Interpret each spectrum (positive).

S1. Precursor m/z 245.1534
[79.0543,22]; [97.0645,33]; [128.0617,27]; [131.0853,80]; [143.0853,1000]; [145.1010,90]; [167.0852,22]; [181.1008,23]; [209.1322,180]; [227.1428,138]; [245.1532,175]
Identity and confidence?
Composition C16H21O2+; not identified further. Estimated probability 1.00. tR 5.6 min.
Assigned peaks: 245.1532 C16H21O2+ (precursor); 227.1428 C16H19O+ loss of H2O; 209.1322 C16H17+ loss of 2 H2O; 145.1010 C11H13+; 143.0853 C11H11+; 131.0853 C10H11+

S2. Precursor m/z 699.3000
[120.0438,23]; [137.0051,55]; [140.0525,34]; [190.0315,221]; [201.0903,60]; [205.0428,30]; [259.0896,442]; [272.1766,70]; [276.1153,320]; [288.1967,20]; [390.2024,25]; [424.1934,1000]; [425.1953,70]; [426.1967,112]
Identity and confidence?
No confident match or formula. tR 5.6 min.

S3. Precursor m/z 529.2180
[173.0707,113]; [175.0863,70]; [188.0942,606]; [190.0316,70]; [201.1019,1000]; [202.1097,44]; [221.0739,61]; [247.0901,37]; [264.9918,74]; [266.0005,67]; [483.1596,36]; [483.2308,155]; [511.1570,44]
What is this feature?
No confident match or formula. tR 5.7 min.

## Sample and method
Source: Pseudomonas
Mass spectrometer: Q Exactive
Sample metadata: fraction: 16
Data set: Fractions Pseudomonas
